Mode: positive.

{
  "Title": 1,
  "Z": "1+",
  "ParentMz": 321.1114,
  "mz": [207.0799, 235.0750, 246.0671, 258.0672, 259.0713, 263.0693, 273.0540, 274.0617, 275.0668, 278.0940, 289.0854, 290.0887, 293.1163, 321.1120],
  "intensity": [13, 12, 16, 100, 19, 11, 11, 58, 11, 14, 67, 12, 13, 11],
  "ann": ["C15H11O+", "", "C17H10O2+•", "C18H10O2+•", "", "C17H11O3+", "", "C18H10O3+•", "", "", "C19H13O3+", "", "", "C20H17O4+ (precursor)"]
}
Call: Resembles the [M+H]+ spectrum of Terphenyllin (COc1cc(-c2ccc(O)cc2)c(OC)c(O)c1-c1ccc(O)cc1, m/z 339.1227); the precursor differs by -H2O. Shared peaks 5, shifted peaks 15. That gives C20H17O4+. The scaffold is a hypothesis. RT 617 s.

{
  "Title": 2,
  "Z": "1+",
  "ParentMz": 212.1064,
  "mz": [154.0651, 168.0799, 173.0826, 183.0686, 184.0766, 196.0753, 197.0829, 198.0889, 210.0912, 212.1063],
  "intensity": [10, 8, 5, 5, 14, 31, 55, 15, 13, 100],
  "ann": ["C11H8N+", "C12H10N+", "", "", "", "C13H10NO+", "C13H11NO+•", "", "", "C14H14NO+ (precursor)"]
}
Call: Likely formula C14H13NO ([M+H]+, ion C14H14NO+). Confidence 0.72. RT 629 s.

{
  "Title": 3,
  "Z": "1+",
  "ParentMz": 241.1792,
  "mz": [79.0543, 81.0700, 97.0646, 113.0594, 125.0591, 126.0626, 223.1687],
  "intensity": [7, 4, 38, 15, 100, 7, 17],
  "ann": ["C6H7+", "C6H9+", "C6H9O+", "C6H9O2+", "C7H9O2+", "", "C14H23O2+"]
}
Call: Ion formula C14H25O3+; adduct and structure open. Confidence 1.00. RT 643 s.

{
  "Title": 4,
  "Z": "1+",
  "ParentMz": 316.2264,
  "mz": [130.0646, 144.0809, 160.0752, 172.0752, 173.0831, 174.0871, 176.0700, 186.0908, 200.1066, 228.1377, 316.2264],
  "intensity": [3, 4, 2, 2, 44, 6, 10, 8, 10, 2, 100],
  "ann": ["C9H8N+", "C10H10N+", "C10H10NO+", "C11H10NO+", "C11H11NO+•", "", "C10H10NO2+", "C12H12NO+", "C13H14NO+", "C15H18NO+", "C20H30NO2+ (precursor)"]
}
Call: Likely formula C20H29NO2 ([M+H]+, ion C20H30NO2+). Confidence 0.99. RT 707 s.
Candidates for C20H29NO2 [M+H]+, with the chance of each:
- 2-decyl-1-hydroxy-3-methylquinolin-4-one, CCCCCCCCCCc1c(C)c(=O)c2ccccc2n1O 0.16
- 3-decyl-1-hydroxy-2-methylquinolin-4-one, CCCCCCCCCCc1c(C)n(O)c2ccccc2c1=O 0.07
- 1-methoxy-3-methyl-2-nonylquinolin-4-one, CCCCCCCCCc1c(C)c(=O)c2ccccc2n1OC 0.06
- other 0.71

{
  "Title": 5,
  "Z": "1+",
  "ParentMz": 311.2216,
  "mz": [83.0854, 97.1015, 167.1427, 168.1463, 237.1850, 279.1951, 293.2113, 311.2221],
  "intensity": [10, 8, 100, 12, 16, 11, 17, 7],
  "ann": ["C6H11+", "C7H13+", "C11H19O+", "", "C15H25O2+", "C17H27O3+", "C18H29O3+", "C18H31O4+ (precursor)"]
}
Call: Ion formula C18H31O4+; adduct and structure open. Confidence 0.96. RT 822 s.

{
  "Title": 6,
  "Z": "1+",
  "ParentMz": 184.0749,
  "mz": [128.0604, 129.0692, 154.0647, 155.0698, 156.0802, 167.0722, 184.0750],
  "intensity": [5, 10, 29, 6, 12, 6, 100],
  "ann": ["", "C10H9+", "C11H8N+", "", "C11H10N+", "C12H9N+•", "C12H10NO+ (precursor)"]
}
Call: Ion formula C12H10NO+; adduct and structure open. May be an in-source fragment. Confidence 1.00. RT 577 s.

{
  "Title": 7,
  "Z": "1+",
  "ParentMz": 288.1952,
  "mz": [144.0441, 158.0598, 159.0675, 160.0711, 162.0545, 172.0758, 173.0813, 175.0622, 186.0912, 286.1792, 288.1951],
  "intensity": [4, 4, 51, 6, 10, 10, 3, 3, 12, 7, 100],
  "ann": ["C9H6NO+", "C10H8NO+", "C10H9NO+•", "", "C9H8NO2+", "C11H10NO+", "", "", "C12H12NO+", "", "C18H26NO2+ (precursor)"]
}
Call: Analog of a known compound (CCCCCCCCCc1c(C)c(O)c2ccccc2[n+]1[O-]); mass difference -14.0157, -CH2. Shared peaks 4, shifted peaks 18. Likely C18H25NO2, observed as [M+H]+. Probably one CH2 fewer (demethylated form or lower homolog); the site is not known. RT 603 s.

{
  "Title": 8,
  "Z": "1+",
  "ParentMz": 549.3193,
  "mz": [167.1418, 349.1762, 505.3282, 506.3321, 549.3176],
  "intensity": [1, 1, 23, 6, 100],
  "ann": ["", "C21H26NaO3+", "C31H46NaO4+", "", "C32H46NaO6+ (precursor)"]
}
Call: Likely formula C32H46O6 ([M+Na]+, ion C32H46NaO6+). Confidence 0.90. RT 911 s.

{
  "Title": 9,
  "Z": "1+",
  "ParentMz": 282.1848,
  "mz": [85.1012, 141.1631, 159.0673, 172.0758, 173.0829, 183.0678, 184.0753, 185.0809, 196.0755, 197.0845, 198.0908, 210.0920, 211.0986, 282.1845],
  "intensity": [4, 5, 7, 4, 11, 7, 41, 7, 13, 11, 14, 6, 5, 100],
  "ann": ["C6H13+", "", "C10H9NO+•", "C11H10NO+", "C11H11NO+•", "C12H9NO+•", "C12H10NO+", "", "C13H10NO+", "", "C13H12NO+", "C14H12NO+", "C14H13NO+•", "C19H24NO+ (precursor)"]
}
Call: The ion is best explained as C19H24NO+. RT 613 s.

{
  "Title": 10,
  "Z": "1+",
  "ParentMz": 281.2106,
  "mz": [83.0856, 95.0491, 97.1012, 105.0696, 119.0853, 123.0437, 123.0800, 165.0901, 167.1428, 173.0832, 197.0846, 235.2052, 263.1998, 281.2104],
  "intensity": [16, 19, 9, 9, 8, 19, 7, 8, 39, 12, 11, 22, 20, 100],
  "ann": ["C6H11+", "C6H7O+", "C7H13+", "C8H9+", "C9H11+", "C7H7O2+", "C8H11O+", "C10H13O2+", "C11H19O+", "", "", "C16H27O+", "C17H27O2+", "C17H29O3+ (precursor)"]
}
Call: Ion formula C17H29O3+; adduct and structure open. Confidence 0.97. RT 604 s.

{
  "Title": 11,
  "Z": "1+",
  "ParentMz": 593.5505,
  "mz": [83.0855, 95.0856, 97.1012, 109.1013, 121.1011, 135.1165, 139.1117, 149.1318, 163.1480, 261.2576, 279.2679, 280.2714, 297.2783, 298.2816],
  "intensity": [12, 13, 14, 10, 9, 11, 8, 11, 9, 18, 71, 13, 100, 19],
  "ann": ["C6H11+", "C7H11+", "C7H13+", "C8H13+", "C9H13+", "C10H15+", "C9H15O+", "C11H17+", "C12H19+", "C19H33+", "C19H35O+", "", "C19H37O2+", ""]
}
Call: Ion formula C38H73O4+; adduct and structure open. Confidence 0.98. RT 993 s.

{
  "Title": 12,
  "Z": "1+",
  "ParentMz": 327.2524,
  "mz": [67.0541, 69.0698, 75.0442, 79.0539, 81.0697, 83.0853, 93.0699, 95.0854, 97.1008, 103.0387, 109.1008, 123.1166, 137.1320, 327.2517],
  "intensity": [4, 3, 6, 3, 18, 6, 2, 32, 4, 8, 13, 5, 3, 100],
  "ann": ["C5H7+", "C5H9+", "C3H7O2+", "C6H7+", "C6H9+", "C6H11+", "C7H9+", "C7H11+", "C7H13+", "C4H7O3+", "C8H13+", "C9H15+", "C10H17+", "C19H35O4+ (precursor)"]
}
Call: Likely formula C19H34O4 ([M+H]+, ion C19H35O4+). Confidence 0.89. RT 678 s.

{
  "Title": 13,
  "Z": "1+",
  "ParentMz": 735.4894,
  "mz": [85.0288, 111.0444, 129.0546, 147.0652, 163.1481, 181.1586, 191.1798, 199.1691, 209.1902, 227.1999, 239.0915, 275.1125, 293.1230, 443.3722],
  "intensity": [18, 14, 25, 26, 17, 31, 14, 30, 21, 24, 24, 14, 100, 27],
  "ann": ["C4H5O2+", "C6H7O2+", "C6H9O3+", "C6H11O4+", "C12H19+", "C12H21O+", "C14H23+", "C12H23O2+", "C14H25O+", "C14H27O2+", "C12H15O5+", "C12H19O7+", "C12H21O8+", "C26H51O5+"]
}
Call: Likely formula C38H70O13 ([M+H]+, ion C38H71O13+). Confidence 1.00. RT 928 s.
Candidates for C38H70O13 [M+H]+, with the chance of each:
- CCCCCCCCCCCC(CC(=O)OC(CCCCCCCCC)CC(=O)O)OC1OC(C)C(O)C(O)C1OC1OC(C)C(O)C(O)C1O (in silico) 0.12
- CCCCCCCCCCCC(CC(=O)O)OC(=O)CC(CCCCCCCCC)OC1OC(C)C(O)C(O)C1OC1OC(C)C(O)C(O)C1O (in silico) 0.06
- other 0.82

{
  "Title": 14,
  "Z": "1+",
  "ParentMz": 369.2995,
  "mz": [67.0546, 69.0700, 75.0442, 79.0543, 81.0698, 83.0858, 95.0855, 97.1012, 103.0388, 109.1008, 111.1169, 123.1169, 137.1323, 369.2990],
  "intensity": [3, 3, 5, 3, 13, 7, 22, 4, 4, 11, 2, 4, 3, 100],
  "ann": ["C5H7+", "C5H9+", "C3H7O2+", "C6H7+", "C6H9+", "C6H11+", "C7H11+", "C7H13+", "C4H7O3+", "C8H13+", "C8H15+", "C9H15+", "C10H17+", "C22H41O4+ (precursor)"]
}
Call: Ion formula C22H41O4+; adduct and structure open. Confidence 0.98. RT 811 s.

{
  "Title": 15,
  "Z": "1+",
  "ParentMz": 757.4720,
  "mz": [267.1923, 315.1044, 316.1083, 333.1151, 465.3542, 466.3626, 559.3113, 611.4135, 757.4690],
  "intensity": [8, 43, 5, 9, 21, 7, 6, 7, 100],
  "ann": ["C14H28NaO3+", "C12H20NaO8+", "", "C12H22NaO9+", "C26H50NaO5+", "", "C28H47O11+", "", "C38H70NaO13+ (precursor)"]
}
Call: Likely formula C38H70O13 ([M+Na]+, ion C38H70NaO13+). Confidence 0.99. RT 930 s.
Candidates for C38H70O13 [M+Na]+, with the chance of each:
- CCCCCCCCCCCC(CC(=O)OC(CCCCCCCCC)CC(=O)O)OC1OC(C)C(O)C(O)C1OC1OC(C)C(O)C(O)C1O (in silico) 0.21
- other 0.79

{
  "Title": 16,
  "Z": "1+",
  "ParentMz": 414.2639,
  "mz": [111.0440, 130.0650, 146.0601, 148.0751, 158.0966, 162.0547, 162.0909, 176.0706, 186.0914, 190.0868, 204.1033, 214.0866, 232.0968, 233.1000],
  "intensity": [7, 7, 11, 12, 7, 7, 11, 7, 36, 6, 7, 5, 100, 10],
  "ann": ["C6H7O2+", "C9H8N+", "C9H8NO+", "C9H10NO+", "C11H12N+", "C9H8NO2+", "C10H12NO+", "C10H10NO2+", "C12H12NO+", "C11H12NO2+", "", "C13H12NO2+", "C13H14NO3+", ""]
}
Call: Ion formula probably C25H36NO4+. Confidence 0.54. RT 916 s.

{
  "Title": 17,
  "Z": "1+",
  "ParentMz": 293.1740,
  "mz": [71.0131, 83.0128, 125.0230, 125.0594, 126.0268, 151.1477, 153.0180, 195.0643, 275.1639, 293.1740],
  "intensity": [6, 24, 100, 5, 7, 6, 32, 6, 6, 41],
  "ann": ["C3H3O2+", "C4H3O2+", "C6H5O3+", "C7H9O2+", "", "C11H19+", "C7H5O4+", "C10H11O4+", "C17H23O3+", "C17H25O4+ (precursor)"]
}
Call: Ion formula C17H25O4+; adduct and structure open. Confidence 0.99. RT 615 s.

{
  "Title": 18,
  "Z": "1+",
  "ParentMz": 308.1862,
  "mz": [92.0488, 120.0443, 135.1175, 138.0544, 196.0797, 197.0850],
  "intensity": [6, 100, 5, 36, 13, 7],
  "ann": ["C6H6N+", "C7H6NO+", "C10H15+", "C7H8NO2+", "", ""]
}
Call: Likely formula C17H25NO4 ([M+H]+, ion C17H26NO4+). Confidence 0.96. RT 588 s.
Candidates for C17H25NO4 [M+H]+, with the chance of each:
- O=C(CCCCCCCCCO)Nc1ccccc1C(=O)O (in silico) 0.15
- other 0.85

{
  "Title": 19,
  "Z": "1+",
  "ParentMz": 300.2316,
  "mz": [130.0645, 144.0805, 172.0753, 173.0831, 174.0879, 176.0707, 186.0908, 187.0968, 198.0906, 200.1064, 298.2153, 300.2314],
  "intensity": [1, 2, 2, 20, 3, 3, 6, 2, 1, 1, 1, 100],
  "ann": ["C9H8N+", "C10H10N+", "C11H10NO+", "C11H11NO+•", "", "", "C12H12NO+", "", "", "C13H14NO+", "", "C20H30NO+ (precursor)"]
}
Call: Likely formula C20H29NO ([M+H]+, ion C20H30NO+). Confidence 0.99. RT 709 s.
Candidates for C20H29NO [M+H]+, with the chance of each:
- 2-decyl-3-methyl-1H-quinolin-4-one, CCCCCCCCCCc1[nH]c2ccccc2c(=O)c1C (in silico) 0.19
- 2-Undecyl-4(1H)-quinolinone, CCCCCCCCCCCc1cc(=O)c2ccccc2[nH]1 0.04
- CCCCCCCCCCc1cc(OC)c2ccccc2n1 0.04
- 2-(6,7-dimethyloctyl)-3-methyl-1H-quinolin-4-one, Cc1c(CCCCCC(C)C(C)C)[nH]c2ccccc2c1=O 0.04
- 1-methyl-2-n-decylquinolin-4(1h)-one, CCCCCCCCCCc1cc(=O)c2ccccc2n1C 0.03
- other 0.66

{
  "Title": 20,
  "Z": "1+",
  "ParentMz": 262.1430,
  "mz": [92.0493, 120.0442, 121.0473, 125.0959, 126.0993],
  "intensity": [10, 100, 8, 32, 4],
  "ann": ["C6H6N+", "C7H6NO+", "", "C8H13O+", ""]
}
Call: Ion formula C15H20NO3+; adduct and structure open. Likely class: Benzene and substituted derivatives. Confidence 1.00. RT 610 s.

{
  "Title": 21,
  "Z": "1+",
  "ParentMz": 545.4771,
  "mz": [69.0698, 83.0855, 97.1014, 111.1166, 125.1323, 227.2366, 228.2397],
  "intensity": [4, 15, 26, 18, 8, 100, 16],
  "ann": ["C5H9+", "C6H11+", "C7H13+", "C8H15+", "C9H17+", "C15H31O+", ""]
}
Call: Formula C32H64O6 ([M+H]+), rings plus double bonds: 1. No structure assigned. RT 809 s.

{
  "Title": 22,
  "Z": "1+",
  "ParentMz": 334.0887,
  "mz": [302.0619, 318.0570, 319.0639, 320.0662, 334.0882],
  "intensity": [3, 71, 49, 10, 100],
  "ann": ["C19H12NOS+", "C19H12NO2S+", "", "", "C20H16NO2S+ (precursor)"]
}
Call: Likely formula C20H15NO2S ([M+H]+, ion C20H16NO2S+). Confidence 0.97. RT 639 s.

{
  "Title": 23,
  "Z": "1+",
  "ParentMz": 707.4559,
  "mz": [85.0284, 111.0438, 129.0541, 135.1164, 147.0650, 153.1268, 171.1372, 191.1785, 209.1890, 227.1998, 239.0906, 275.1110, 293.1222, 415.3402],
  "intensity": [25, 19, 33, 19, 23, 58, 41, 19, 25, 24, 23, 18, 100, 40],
  "ann": ["C4H5O2+", "C6H7O2+", "C6H9O3+", "C10H15+", "C6H11O4+", "C10H17O+", "C10H19O2+", "C14H23+", "C14H25O+", "C14H27O2+", "C12H15O5+", "C12H19O7+", "C12H21O8+", "C24H47O5+"]
}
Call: Likely formula C36H66O13 ([M+H]+, ion C36H67O13+). Confidence 1.00. RT 844 s.
Candidates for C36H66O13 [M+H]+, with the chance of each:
- CCCCCCCCCCCC(CC(=O)OC(CCCCCCC)CC(=O)O)OC1OC(C)C(O)C(O)C1OC1OC(C)C(O)C(O)C1O (in silico) 0.09
- CCCCCCCCCCCC(CC(=O)O)OC(=O)CC(CCCCCCC)OC1OC(C)C(O)C(O)C1OC1OC(C)C(O)C(O)C1O (in silico) 0.05
- other 0.86

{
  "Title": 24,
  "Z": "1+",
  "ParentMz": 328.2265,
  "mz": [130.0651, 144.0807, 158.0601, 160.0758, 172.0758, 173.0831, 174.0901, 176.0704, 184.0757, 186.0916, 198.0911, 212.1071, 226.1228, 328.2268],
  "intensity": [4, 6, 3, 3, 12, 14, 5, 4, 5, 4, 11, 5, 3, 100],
  "ann": ["C9H8N+", "C10H10N+", "C10H8NO+", "C10H10NO+", "C11H10NO+", "C11H11NO+•", "C11H12NO+", "C10H10NO2+", "C12H10NO+", "C12H12NO+", "C13H12NO+", "C14H14NO+", "C15H16NO+", "C21H30NO2+ (precursor)"]
}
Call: Formula C21H29NO2 ([M+H]+), rings plus double bonds: 8. No structure assigned. RT 713 s.

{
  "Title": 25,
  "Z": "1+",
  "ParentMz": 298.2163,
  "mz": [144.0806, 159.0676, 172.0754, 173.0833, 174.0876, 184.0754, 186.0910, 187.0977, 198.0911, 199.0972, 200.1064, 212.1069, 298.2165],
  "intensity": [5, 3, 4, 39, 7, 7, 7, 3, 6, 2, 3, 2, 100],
  "ann": ["C10H10N+", "", "C11H10NO+", "C11H11NO+•", "", "C12H10NO+", "C12H12NO+", "", "C13H12NO+", "", "C13H14NO+", "C14H14NO+", "C20H28NO+ (precursor)"]
}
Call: Likely formula C20H27NO ([M+H]+, ion C20H28NO+). Confidence 0.97. RT 675 s.
Candidates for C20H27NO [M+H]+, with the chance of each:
- 2-dec-2-enyl-3-methyl-1H-quinolin-4-one, CCCCCCCC=CCc1[nH]c2ccccc2c(=O)c1C (in silico) 0.08
- 3-ethyl-2-non-2-enyl-1H-quinolin-4-one, CCCCCCC=CCc1[nH]c2ccccc2c(=O)c1CC 0.07
- 1,3-dimethyl-2-[(E)-non-2-enyl]quinolin-4-one, CCCCCCC=CCc1c(C)c(=O)c2ccccc2n1C 0.04
- other 0.81

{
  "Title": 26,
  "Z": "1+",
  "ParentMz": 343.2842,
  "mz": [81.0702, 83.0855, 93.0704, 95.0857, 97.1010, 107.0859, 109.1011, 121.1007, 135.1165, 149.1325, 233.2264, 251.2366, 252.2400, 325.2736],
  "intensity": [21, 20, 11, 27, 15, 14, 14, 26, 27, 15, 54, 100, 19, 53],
  "ann": ["C6H9+", "C6H11+", "C7H9+", "C7H11+", "C7H13+", "C8H11+", "C8H13+", "C9H13+", "C10H15+", "C11H17+", "C17H29+", "C17H31O+", "", "C20H37O3+"]
}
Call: Lipid MG 17:1 (C20H38O4, [M+H]+); chains and positions are not fixed. Confidence 0.98. RT 822 s.

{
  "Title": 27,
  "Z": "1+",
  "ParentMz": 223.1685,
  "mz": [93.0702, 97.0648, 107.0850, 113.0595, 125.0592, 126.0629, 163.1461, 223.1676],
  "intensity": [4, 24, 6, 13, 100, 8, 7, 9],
  "ann": ["C7H9+", "C6H9O+", "C8H11+", "C6H9O2+", "C7H9O2+", "", "", "C14H23O2+ (precursor)"]
}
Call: Ion formula C14H23O2+; adduct and structure open. Confidence 1.00. RT 643 s.

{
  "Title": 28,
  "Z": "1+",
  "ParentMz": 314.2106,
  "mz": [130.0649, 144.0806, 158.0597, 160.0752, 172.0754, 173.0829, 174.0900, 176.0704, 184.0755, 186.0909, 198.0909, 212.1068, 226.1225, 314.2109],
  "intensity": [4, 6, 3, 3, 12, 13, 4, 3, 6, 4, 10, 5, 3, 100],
  "ann": ["C9H8N+", "C10H10N+", "C10H8NO+", "C10H10NO+", "C11H10NO+", "C11H11NO+•", "", "C10H10NO2+", "C12H10NO+", "C12H12NO+", "C13H12NO+", "C14H14NO+", "C15H16NO+", "C20H28NO2+ (precursor)"]
}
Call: Formula only (level 4): C20H27NO2, [M+H]+. RT 667 s.

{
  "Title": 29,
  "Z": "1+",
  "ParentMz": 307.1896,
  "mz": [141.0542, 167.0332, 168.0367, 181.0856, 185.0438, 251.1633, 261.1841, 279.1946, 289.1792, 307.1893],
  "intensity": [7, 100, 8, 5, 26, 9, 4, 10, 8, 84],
  "ann": ["C7H9O3+", "C8H7O4+", "", "C10H13O3+", "", "C15H23O3+", "C17H25O2+", "C17H27O3+", "C18H25O3+", "C18H27O4+ (precursor)"]
}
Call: Ion formula C18H27O4+; adduct and structure open. Confidence 1.00. RT 688 s.

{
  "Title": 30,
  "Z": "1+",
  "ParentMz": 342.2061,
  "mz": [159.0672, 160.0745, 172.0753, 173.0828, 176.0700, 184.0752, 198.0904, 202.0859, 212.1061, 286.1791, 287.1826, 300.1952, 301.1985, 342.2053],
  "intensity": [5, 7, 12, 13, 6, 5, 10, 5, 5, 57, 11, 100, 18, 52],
  "ann": ["", "C10H10NO+", "C11H10NO+", "C11H11NO+•", "C10H10NO2+", "C12H10NO+", "C13H12NO+", "C12H12NO2+", "C14H14NO+", "C18H24NO2+", "", "C19H26NO2+", "", "C21H28NO3+ (precursor)"]
}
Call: Ion formula C21H28NO3+; adduct and structure open. Confidence 0.94. RT 715 s.

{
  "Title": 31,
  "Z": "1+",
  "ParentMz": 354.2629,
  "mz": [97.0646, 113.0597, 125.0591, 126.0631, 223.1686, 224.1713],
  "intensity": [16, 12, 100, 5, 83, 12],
  "ann": ["C6H9O+", "C6H9O2+", "C7H9O2+", "", "C14H23O2+", ""]
}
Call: Ion formula C20H36NO4+; adduct and structure open. Confidence 0.91. RT 691 s.

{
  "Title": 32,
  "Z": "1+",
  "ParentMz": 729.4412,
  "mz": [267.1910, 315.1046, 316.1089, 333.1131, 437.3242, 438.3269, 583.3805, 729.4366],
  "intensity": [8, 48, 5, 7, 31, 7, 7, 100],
  "ann": ["", "C12H20NaO8+", "", "C21H17O4+", "", "", "C30H56NaO9+", "C36H66NaO13+ (precursor)"]
}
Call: Likely formula C36H66O13 ([M+Na]+, ion C36H66NaO13+). Confidence 0.98. RT 842 s.
Candidates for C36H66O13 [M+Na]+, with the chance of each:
- CCCCCCCCCCCC(CC(=O)OC(CCCCCCC)CC(=O)O)OC1OC(C)C(O)C(O)C1OC1OC(C)C(O)C(O)C1O (in silico) 0.19
- other 0.81

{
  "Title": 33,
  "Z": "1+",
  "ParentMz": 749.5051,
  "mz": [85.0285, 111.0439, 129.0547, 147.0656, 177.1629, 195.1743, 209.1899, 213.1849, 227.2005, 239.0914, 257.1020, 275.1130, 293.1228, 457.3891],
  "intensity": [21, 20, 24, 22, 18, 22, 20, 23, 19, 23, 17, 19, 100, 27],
  "ann": ["C4H5O2+", "C6H7O2+", "C6H9O3+", "C6H11O4+", "C13H21+", "C13H23O+", "C14H25O+", "C13H25O2+", "C14H27O2+", "C12H15O5+", "C12H17O6+", "C12H19O7+", "C12H21O8+", "C27H53O5+"]
}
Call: Likely formula C39H72O13 ([M+H]+, ion C39H73O13+). Confidence 1.00. RT 967 s.
Candidates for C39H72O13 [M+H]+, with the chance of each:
- CCCCCCCCCCCC(CC(=O)OC(CCCCCCCCCC)CC(=O)O)OC1OC(C)C(O)C(O)C1OC1OC(C)C(O)C(O)C1O (in silico) 0.11
- CCCCCCCCCCCC(CC(=O)O)OC(=O)CC(CCCCCCCCCC)OC1OC(C)C(O)C(O)C1OC1OC(C)C(O)C(O)C1O (in silico) 0.06
- other 0.83

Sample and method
Organism: Burkholderia
Instrument: impact
Time: 24 h
Strain: Burkholderia multivorans CF-1
Extract: ethyl acetate
Medium: LB
Study: Burkholderia trimethoprim LB
